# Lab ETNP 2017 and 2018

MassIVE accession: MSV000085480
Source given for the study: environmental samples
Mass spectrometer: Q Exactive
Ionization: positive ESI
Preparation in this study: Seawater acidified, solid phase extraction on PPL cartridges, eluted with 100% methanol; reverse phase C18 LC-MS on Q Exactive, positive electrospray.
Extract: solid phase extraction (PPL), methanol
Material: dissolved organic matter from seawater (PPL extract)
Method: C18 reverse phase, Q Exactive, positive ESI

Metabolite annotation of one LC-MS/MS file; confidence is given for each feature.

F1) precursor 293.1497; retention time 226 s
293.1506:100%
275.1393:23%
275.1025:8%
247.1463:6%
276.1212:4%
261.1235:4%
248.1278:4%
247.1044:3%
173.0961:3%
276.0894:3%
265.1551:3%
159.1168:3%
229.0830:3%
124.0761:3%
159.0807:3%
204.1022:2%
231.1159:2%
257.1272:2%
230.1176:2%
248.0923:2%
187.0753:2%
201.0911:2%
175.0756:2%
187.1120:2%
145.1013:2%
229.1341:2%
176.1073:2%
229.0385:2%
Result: Composition C15H21N2O4+; not identified further. (p = 1.00).
Peak formulas, by exact mass: 124.0761 C7H10NO+ loss of C8H11NO3 | 145.1013 C11H13+ loss of C4H8N2O4 | 159.0807 C11H11O+ loss of C4H10N2O3 | 159.1168 C12H15+ loss of C3H6N2O4 | 173.0961 C12H13O+ loss of C3H8N2O3 | 175.0756 C11H11O2+ loss of C4H10N2O2 | 176.1073 C11H14NO+ loss of C4H7NO3 | 187.0753 C12H11O2+ loss of C3H10N2O2 | 187.1120 C13H15O+ loss of C2H6N2O3 | 201.0911 C13H13O2+ loss of C2H8N2O2 | 204.1022 C12H14NO2+ loss of C3H7NO2 | 229.1341 C14H17N2O+ loss of CH2O2 + H2O | 230.1176 C14H16NO2+ loss of CH5NO2 | 248.0923 C13H14NO4+ loss of C2H7N | 248.1278 C14H18NO3+ loss of CH3NO | 261.1235 C14H17N2O3+ loss of CH4O | 265.1551 C14H21N2O3+ loss of CO | 275.1393 C15H19N2O3+ loss of H2O | 293.1506 precursor

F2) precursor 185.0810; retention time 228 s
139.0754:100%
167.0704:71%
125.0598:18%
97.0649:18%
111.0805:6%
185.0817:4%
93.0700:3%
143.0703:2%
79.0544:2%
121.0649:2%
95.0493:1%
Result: Level 3: related to the [M+H]+ ion of Terrein, CCCC1CC(=O)C(=O)C1=O, with +CH2O (+30.0106 Da). 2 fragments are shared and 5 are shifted. So [M+H]+ of C9H12O4. Treat the relationship as a lead only.
Peak formulas, by exact mass: 79.0544 C6H7+ loss of C3H6O4 | 93.0700 C7H9+ loss of C2H4O4 | 95.0493 C6H7O+ loss of C3H6O3 | 111.0805 C7H11O+ loss of C2H2O3 | 121.0649 C8H9O+ loss of CH2O2 + H2O | 125.0598 C7H9O2+ loss of C2H4O2 | 139.0754 C8H11O2+ loss of CH2O2 | 167.0704 C9H11O3+ loss of H2O | 185.0817 precursor

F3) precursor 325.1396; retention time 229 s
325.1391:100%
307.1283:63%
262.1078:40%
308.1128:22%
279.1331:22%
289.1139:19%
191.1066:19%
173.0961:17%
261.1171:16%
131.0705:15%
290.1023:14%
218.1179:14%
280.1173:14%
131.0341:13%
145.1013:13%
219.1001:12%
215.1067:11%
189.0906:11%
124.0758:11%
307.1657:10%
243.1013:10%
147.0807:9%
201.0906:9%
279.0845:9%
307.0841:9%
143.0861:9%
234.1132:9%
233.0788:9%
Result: Composition C15H21N2O6+; not identified further. (p = 1.00).
Peak formulas, by exact mass: 124.0758 C7H10NO+ | 131.0341 C5H7O4+ loss of C10H14N2O2 | 131.0705 C6H11O3+ loss of C9H10N2O3 | 143.0861 C11H11+ loss of C4H10N2O6 | 145.1013 C11H13+ loss of C4H8N2O6 | 147.0807 C10H11O+ loss of C5H10N2O5 | 173.0961 C12H13O+ loss of C3H8N2O5 | 189.0906 C12H13O2+ loss of C3H8N2O4 | 191.1066 C12H15O2+ loss of C3H6N2O4 | 201.0906 C13H13O2+ loss of C2H8N2O4 | 215.1067 C14H15O2+ loss of CH6N2O4 | 218.1179 C13H16NO2+ loss of C2H5NO4 | 234.1132 C13H16NO3+ loss of C2H5NO3 | 262.1078 C14H16NO4+ loss of CH5NO2 | 280.1173 C14H18NO5+ loss of CH3NO | 290.1023 C15H16NO5+ loss of H2O + NH3 | 307.1283 C15H19N2O5+ loss of H2O | 308.1128 C15H18NO6+ loss of NH3 | 325.1391 precursor

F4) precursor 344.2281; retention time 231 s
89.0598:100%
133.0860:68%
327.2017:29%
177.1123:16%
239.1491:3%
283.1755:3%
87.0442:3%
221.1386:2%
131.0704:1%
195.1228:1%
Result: [M+NH4]+ of C14H30O8: heptaethylene glycol, OCCOCCOCCOCCOCCOCCOCCO. Class: Organooxygen compounds. (p = 0.96).
Chance of each structure for C14H30O8 [M+NH4]+: heptaethylene glycol, OCCOCCOCCOCCOCCOCCOCCO 0.96 | something else 0.04
Peak formulas, by exact mass: 89.0598 C4H9O2+ | 133.0860 C6H13O3+ | 177.1123 C8H17O4+ loss of C6H17NO4 | 327.2017 C14H31O8+ loss of NH3

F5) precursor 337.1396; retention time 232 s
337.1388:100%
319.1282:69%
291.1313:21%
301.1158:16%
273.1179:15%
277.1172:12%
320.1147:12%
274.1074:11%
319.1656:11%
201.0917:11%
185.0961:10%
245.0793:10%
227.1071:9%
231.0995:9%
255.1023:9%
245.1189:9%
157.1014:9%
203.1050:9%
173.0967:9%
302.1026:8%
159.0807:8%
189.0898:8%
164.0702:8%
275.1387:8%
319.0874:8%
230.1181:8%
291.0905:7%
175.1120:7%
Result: Composition C16H21N2O6+; not identified further. (p = 0.99).
Peak formulas, by exact mass: 157.1014 C12H13+ loss of C4H8N2O6 | 159.0807 C11H11O+ loss of C5H10N2O5 | 164.0702 C9H10NO2+ loss of C7H11NO4 | 173.0967 C12H13O+ loss of C4H8N2O5 | 175.1120 C12H15O+ loss of C4H6N2O5 | 185.0961 C13H13O+ loss of C3H8N2O5 | 201.0917 C13H13O2+ loss of C3H8N2O4 | 227.1071 C15H15O2+ loss of CH6N2O4 | 230.1181 C14H16NO2+ loss of C2H5NO4 | 274.1074 C15H16NO4+ loss of CH5NO2 | 275.1387 C15H19N2O3+ loss of CH2O3 | 302.1026 C16H16NO5+ loss of H2O + NH3 | 319.1282 C16H19N2O5+ loss of H2O | 337.1388 precursor

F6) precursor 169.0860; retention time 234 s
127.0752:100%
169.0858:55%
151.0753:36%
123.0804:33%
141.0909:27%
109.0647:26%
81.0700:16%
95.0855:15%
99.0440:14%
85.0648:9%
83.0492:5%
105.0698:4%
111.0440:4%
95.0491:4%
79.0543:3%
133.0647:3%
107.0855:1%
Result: C9H13O3+; most likely C9H12O3 as [M+H]+. No structure assigned. (p = 0.92).
Chance of each structure for C9H12O3 [M+H]+: 3-methyl-4,7-dioxooct-2-enal, CC(=O)CCC(=O)C(C)=CC=O 0.06 | 3-acetyl-4-methylhex-3-ene-2,5-dione, CC(=O)C(C)=C(C(C)=O)C(C)=O 0.05 | 4-acetylhept-3-ene-2,6-dione, CC(=O)C=C(CC(C)=O)C(C)=O 0.04 | CC(=O)C1=C(C)OC2OCCC12 0.04 | something else 0.81
Peak formulas, by exact mass: 81.0700 C6H9+ loss of C3H4O3 | 83.0492 C5H7O+ loss of C4H6O2 | 85.0648 C5H9O+ loss of C4H4O2 | 95.0855 C7H11+ loss of C2H2O3 | 99.0440 C5H7O2+ loss of C4H6O | 105.0698 C8H9+ loss of CH2O2 + H2O | 109.0647 C7H9O+ loss of C2H4O2 | 111.0440 C6H7O2+ loss of C3H6O | 123.0804 C8H11O+ loss of CH2O2 | 127.0752 C7H11O2+ loss of C2H2O | 141.0909 C8H13O2+ loss of CO | 151.0753 C9H11O2+ loss of H2O | 169.0858 precursor

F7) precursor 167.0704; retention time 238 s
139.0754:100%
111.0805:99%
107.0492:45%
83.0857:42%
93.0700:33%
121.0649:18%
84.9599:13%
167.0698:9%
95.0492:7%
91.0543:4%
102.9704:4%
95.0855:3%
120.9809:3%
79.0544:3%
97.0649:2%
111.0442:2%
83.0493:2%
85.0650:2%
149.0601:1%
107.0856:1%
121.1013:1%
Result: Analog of 4-Methylcatechol (Cc1ccc(O)c(O)c1); mass difference +42.0106, +C2H2O. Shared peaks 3, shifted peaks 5. That gives C9H10O3 ([M+H]+). Treat the relationship as a lead only.
Peak formulas, by exact mass: 79.0544 C6H7+ loss of C3H4O3 | 83.0493 C5H7O+ loss of C4H4O2 | 95.0492 C6H7O+ loss of C3H4O2 | 97.0649 C6H9O+ loss of C3H2O2 | 107.0492 C7H7O+ loss of C2H4O2 | 111.0442 C6H7O2+ loss of C3H4O | 111.0805 C7H11O+ loss of C2O2 | 121.0649 C8H9O+ loss of CH2O2 | 139.0754 C8H11O2+ loss of CO | 149.0601 C9H9O2+ loss of H2O | 167.0698 precursor

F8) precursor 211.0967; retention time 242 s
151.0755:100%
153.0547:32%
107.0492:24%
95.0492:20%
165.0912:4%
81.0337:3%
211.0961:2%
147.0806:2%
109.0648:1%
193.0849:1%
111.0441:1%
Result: Composition C11H15O4+; not identified further. (p = 1.00).
Peak formulas, by exact mass: 95.0492 C6H7O+ loss of C5H8O3 | 107.0492 C7H7O+ loss of C4H8O3 | 151.0755 C9H11O2+ loss of C2H4O2 | 153.0547 C8H9O3+ loss of C3H6O | 165.0912 C10H13O2+ loss of CH2O2 | 211.0961 precursor

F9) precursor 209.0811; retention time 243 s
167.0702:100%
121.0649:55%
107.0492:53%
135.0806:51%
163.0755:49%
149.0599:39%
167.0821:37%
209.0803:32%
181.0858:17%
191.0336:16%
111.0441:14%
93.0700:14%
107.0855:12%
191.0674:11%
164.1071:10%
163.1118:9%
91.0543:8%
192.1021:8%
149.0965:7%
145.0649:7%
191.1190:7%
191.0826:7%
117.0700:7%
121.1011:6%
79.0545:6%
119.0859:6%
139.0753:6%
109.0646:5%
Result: Composition C11H13O4+; not identified further. (p = 1.00).
Peak formulas, by exact mass: 79.0545 C6H7+ loss of C5H6O4 | 91.0543 C7H7+ loss of C4H6O4 | 93.0700 C7H9+ loss of C4H4O4 | 107.0492 C7H7O+ loss of C4H6O3 | 107.0855 C8H11+ loss of C3H2O4 | 109.0646 C7H9O+ loss of C4H4O3 | 111.0441 C6H7O2+ loss of C5H6O2 | 117.0700 C9H9+ loss of C2H4O4 | 119.0859 C9H11+ loss of C2H2O4 | 121.0649 C8H9O+ loss of C3H4O3 | 121.1011 C9H13+ loss of C2O4 | 135.0806 C9H11O+ loss of C2H2O3 | 139.0753 C8H11O2+ loss of C3H2O2 | 145.0649 C10H9O+ loss of CH2O2 + H2O | 149.0599 C9H9O2+ loss of C2H4O2 | 163.0755 C10H11O2+ loss of CH2O2 | 167.0702 C9H11O3+ loss of C2H2O | 181.0858 C10H13O3+ loss of CO | 209.0803 precursor

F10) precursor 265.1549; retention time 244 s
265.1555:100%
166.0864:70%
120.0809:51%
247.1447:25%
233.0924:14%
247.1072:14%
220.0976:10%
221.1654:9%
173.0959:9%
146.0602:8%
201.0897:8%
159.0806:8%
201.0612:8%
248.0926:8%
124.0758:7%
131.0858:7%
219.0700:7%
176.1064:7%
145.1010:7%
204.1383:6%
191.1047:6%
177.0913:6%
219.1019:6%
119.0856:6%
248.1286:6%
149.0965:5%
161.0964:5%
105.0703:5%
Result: C14H21N2O3+; most likely C14H20N2O3 as [M+H]+. No structure assigned. Class: Carboxylic acids and derivatives. (p = 0.92).
Peak formulas, by exact mass: 105.0703 C8H9+ loss of C6H12N2O3 | 119.0856 C9H11+ loss of C5H10N2O3 | 120.0809 C8H10N+ loss of C6H11NO3 | 124.0758 C7H10NO+ loss of C7H11NO2 | 131.0858 C10H11+ loss of C4H10N2O3 | 145.1010 C11H13+ loss of C3H8N2O3 | 146.0602 C9H8NO+ loss of C5H13NO2 | 149.0965 C10H13O+ loss of C4H8N2O2 | 159.0806 C11H11O+ loss of C3H10N2O2 | 161.0964 C11H13O+ loss of C3H8N2O2 | 166.0864 C9H12NO2+ loss of C5H9NO | 173.0959 C12H13O+ loss of C2H8N2O2 | 176.1064 C11H14NO+ loss of C3H7NO2 | 177.0913 C11H13O2+ loss of C3H8N2O | 204.1383 C13H18NO+ loss of CH3NO2 | 219.1019 C13H15O3+ loss of CH6N2 | 220.0976 C12H14NO3+ loss of C2H7N | 221.1654 C13H21N2O+ loss of CO2 | 247.1447 C14H19N2O2+ loss of H2O | 248.1286 C14H18NO3+ loss of NH3 | 265.1555 precursor

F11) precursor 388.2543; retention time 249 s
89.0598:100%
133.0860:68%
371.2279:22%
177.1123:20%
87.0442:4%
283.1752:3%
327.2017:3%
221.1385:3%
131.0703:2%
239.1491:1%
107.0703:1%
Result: [M+NH4]+ of C16H34O9: Octaethylene glycol, OCCOCCOCCOCCOCCOCCOCCOCCO. (p = 0.91).
Chance of each structure for C16H34O9 [M+NH4]+: Octaethylene glycol, OCCOCCOCCOCCOCCOCCOCCOCCO 0.91 | something else 0.09
Peak formulas, by exact mass: 89.0598 C4H9O2+ | 133.0860 C6H13O3+ | 177.1123 C8H17O4+ | 371.2279 C16H35O9+ loss of NH3

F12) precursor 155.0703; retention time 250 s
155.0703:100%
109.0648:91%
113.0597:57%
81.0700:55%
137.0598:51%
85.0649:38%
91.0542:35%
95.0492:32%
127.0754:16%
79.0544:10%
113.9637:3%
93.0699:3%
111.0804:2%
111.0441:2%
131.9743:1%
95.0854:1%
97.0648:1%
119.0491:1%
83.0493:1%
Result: Composition C8H11O3+; not identified further. (p = 0.99).
Peak formulas, by exact mass: 79.0544 C6H7+ loss of C2H4O3 | 81.0700 C6H9+ loss of C2H2O3 | 85.0649 C5H9O+ loss of C3H2O2 | 91.0542 C7H7+ loss of CH2O2 + H2O | 95.0492 C6H7O+ loss of C2H4O2 | 109.0648 C7H9O+ loss of CH2O2 | 113.0597 C6H9O2+ loss of C2H2O | 127.0754 C7H11O2+ loss of CO | 137.0598 C8H9O2+ loss of H2O | 155.0703 precursor
